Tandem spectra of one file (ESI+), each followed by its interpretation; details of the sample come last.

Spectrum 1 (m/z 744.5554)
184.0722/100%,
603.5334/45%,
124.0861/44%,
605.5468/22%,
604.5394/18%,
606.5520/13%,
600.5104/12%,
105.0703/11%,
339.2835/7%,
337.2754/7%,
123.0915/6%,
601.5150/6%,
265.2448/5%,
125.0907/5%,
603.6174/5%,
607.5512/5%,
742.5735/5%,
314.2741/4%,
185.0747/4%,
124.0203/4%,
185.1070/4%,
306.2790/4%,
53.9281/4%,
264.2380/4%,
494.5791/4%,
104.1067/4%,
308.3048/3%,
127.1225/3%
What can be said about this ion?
Ion formula C41H79NO8P+; adduct and structure open. Likely class: Glycerophospholipids. (p = 0.96). Observed at 534 s.
Annotated peaks: m/z 105.0703 C8H9+; m/z 184.0722 C5H15NO4P+; m/z 600.5104 C35H71NO4P+; m/z 601.5150 C39H69O4+; m/z 603.5334 C39H71O4+; m/z 605.5468 C39H73O4+

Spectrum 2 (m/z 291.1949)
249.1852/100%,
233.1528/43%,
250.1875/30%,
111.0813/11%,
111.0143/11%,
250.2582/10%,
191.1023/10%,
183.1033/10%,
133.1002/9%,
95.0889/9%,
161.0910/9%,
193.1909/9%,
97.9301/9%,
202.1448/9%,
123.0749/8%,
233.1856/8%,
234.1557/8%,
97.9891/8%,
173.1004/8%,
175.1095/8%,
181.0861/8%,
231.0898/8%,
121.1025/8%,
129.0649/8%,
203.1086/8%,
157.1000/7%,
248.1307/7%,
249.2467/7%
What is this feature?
Ion formula C18H27O3+; adduct and structure open. (p = 0.97). Observed at 361 s.
Annotated peaks: m/z 111.0813 C7H11O+; m/z 133.1002 C10H13+; m/z 157.1000 C12H13+; m/z 181.0861 C10H13O3+; m/z 233.1528 C15H21O2+ (C3H6O lost); m/z 249.1852 C16H25O2+ (C2H2O lost)

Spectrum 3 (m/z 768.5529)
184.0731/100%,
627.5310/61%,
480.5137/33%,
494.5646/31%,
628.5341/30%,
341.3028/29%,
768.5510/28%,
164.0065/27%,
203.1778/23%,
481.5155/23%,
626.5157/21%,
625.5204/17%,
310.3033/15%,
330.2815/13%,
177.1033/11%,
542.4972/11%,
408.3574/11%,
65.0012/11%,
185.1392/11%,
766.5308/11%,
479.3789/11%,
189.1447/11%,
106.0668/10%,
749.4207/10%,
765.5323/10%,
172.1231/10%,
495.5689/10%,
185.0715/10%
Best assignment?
Ion formula C43H79NO8P+; adduct and structure open. Likely class: Glycerophospholipids. (p = 0.96). Observed at 569 s.
Annotated peaks: m/z 65.0012 C4HO+; m/z 184.0731 C5H15NO4P+; m/z 341.3028 C21H41O3+; m/z 408.3574 C22H51NO3P+; m/z 480.5137 C32H66NO+; m/z 494.5646 C34H72N+; m/z 625.5204 C41H69O4+; m/z 626.5157 C40H68NO4+; m/z 627.5310 C41H71O4+; m/z 768.5510 C43H79NO8P+ precursor

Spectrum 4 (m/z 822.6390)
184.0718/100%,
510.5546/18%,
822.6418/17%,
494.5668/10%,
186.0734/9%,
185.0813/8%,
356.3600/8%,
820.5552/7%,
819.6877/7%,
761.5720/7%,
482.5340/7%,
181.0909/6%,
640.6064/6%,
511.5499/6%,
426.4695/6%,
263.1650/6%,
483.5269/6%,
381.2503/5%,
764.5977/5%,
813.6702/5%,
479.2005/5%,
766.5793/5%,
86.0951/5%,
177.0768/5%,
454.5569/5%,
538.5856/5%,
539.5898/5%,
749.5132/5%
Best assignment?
Ion formula C48H89NO7P+; adduct and structure open. Likely class: Glycerophospholipids. (p = 0.94). Observed at 569 s.
Annotated peaks: m/z 184.0718 C9H12O4+•; m/z 185.0813 C9H13O4+; m/z 263.1650 C16H23O3+; m/z 494.5668 C34H72N+; m/z 764.5977 C45H83NO6P+ (C3H6O lost); m/z 822.6418 C48H89NO7P+ precursor

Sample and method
Study organism: Pseudomonas aeruginosa group
Mass spectrometer: maXis
Study design: Sputum samples from people with cystic fibrosis, healthy controls and a control group were grown in artificial media mimicking the CF lung at different pH values. The design tests how medium pH affects the metabolome of the resulting cultures. Raw sputum samples are also included.
Material: sputum culture in artificial CF medium
Setting: pH 85
Project: WinCF pH Experiments
